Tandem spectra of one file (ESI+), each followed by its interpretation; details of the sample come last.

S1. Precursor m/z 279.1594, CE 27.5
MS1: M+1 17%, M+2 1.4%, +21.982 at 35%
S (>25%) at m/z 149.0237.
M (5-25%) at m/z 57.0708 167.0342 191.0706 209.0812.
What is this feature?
C16H23O4+; most likely C16H22O4 as [M+H]+. No structure assigned. Likely class: Benzene and substituted derivatives. It comes off at 17.5 min.
Assigned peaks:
  209.0812 C11H13O4+ (loss of C5H10)
  191.0706 C11H11O3+ (loss of C5H12O)
  167.0342 C8H7O4+
  149.0237 C8H5O3+
  57.0708 C4H9+
Possible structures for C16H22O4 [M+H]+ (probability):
  2-O-pentan-2-yl 1-O-propyl benzene-1,2-dicarboxylate, CCCOC(=O)c1ccccc1C(=O)OC(C)CCC (6%)
  Dibutyl phthalate, CCCCOC(=O)c1ccccc1C(=O)OCCCC (4%)
  Diisobutyl phthalate, CC(C)COC(=O)c1ccccc1C(=O)OCC(C)C (3%)
  something else (87%)

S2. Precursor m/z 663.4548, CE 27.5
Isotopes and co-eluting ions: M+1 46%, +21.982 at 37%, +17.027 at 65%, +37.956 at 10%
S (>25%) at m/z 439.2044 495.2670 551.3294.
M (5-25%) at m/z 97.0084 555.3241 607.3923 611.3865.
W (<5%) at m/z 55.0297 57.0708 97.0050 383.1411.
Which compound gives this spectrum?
Putatively Tris(2,4-di-tert-butylphenyl)phosphate (C42H63O4P, [M+H]+): CC(C)(C)c1ccc(OP(=O)(Oc2ccc(C(C)(C)C)cc2C(C)(C)C)Oc2ccc(C(C)(C)C)cc2C(C)(C)C)c(C(C)(C)C)c1. Class: Organic acids and derivatives / Organic phosphoric acids and derivatives. It comes off at 17.5 min.
Assigned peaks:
  607.3923 C38H56O4P+ (loss of C4H8)
  551.3294 C34H48O4P+
  495.2670 C30H40O4P+
  439.2044 C26H32O4P+
  383.1411 C22H24O4P+

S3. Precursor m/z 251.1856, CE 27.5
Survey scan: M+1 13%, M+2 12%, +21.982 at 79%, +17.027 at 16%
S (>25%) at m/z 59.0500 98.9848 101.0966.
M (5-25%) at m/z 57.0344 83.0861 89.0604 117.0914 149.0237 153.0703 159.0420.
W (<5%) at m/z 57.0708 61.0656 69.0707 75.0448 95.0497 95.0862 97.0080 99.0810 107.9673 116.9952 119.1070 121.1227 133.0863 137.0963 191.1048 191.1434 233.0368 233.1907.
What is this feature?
C12H27O5+; most likely C12H26O5 as [M+H]+. No structure assigned. Likely class: Organooxygen compounds. It comes off at 17.5 min.
Assigned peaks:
  137.0963 C9H13O+
  117.0914 C6H13O2+
  101.0966 C6H13O+
  89.0604 C4H9O2+
  83.0861 C6H11+
  59.0500 C3H7O+
  57.0708 C4H9+
  57.0344 C3H5O+
Possible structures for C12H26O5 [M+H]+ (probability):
  Tetrapropylene glycol, CC(O)COC(C)COC(C)COC(C)CO (31%)
  1-[2-[2-(2-hydroxypropoxy)propoxy]propoxy]propan-2-ol, CC(O)COCC(C)OCC(C)OCC(C)O (6%)
  3-[3-[3-(3-hydroxypropoxy)propoxy]propoxy]propan-1-ol, OCCCOCCCOCCCOCCCO (5%)
  CC(O)COC(C)COCC(C)OCC(C)O (3%)
  something else (55%)

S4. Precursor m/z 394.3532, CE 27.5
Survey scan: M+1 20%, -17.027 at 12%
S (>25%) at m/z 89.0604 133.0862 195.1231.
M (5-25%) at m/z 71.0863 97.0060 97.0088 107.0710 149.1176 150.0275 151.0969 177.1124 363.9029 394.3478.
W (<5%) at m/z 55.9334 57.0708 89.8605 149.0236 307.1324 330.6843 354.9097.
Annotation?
C21H48NO5+; most likely C21H44O5 as [M+NH4]+. No structure assigned. Likely class: Organooxygen compounds. It comes off at 17.5 min.
Assigned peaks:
  195.1231 C8H19O5+
  151.0969 C6H15O4+
  149.1176 C7H17O3+
  107.0710 C4H11O3+
  71.0863 C5H11+
  57.0708 C4H9+
Possible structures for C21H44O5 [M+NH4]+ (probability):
  2-[2-[2-(2-tridecoxyethoxy)ethoxy]ethoxy]ethanol, CCCCCCCCCCCCCOCCOCCOCCOCCO (13%)
  2-[2-[2-(2-tridecan-7-yloxyethoxy)ethoxy]ethoxy]ethanol, CCCCCCC(CCCCCC)OCCOCCOCCOCCO (6%)
  CCCCCCCCCCCC(C)OCCOCCOCCOCCO (in silico) (4%)
  something else (77%)

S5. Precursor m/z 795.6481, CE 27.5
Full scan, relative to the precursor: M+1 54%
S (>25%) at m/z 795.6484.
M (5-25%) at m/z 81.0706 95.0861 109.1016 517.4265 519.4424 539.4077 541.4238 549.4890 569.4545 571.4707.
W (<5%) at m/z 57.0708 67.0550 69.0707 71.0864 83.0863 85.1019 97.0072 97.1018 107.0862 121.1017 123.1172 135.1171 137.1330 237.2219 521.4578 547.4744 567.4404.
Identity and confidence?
Best ion formula, uncertain: C49H88NaO6+. It comes off at 17.5 min.
Assigned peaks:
  795.6484 C49H88NaO6+ precursor
  571.4707 C35H64NaO4+
  569.4545 C35H62NaO4+
  567.4404 C35H60NaO4+
  547.4744 C35H63O4+
  541.4238 C33H58NaO4+
  539.4077 C33H56NaO4+
  237.2219 C16H29O+
  137.1330 C10H17+
  135.1171 C10H15+
  123.1172 C9H15+
  121.1017 C9H13+
  109.1016 C8H13+
  107.0862 C8H11+
  97.1018 C7H13+
  95.0861 C7H11+
  85.1019 C6H13+
  83.0863 C6H11+
  81.0706 C6H9+
  71.0864 C5H11+
  69.0707 C5H9+
  67.0550 C5H7+
  57.0708 C4H9+

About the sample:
Sample origin: Homo sapiens
MS platform: Thermo Q Exactive Orbitrap
Study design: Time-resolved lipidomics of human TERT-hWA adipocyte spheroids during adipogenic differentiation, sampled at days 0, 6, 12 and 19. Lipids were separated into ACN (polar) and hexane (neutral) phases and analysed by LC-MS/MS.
Sample: treatment: adipogenic differentiation cocktail; method: hexane phase; reversed phase C18; positive mode; extract: hexane phase; material: Adipocyte spheroids; strain: TERT-hWA; time: day 19
Study: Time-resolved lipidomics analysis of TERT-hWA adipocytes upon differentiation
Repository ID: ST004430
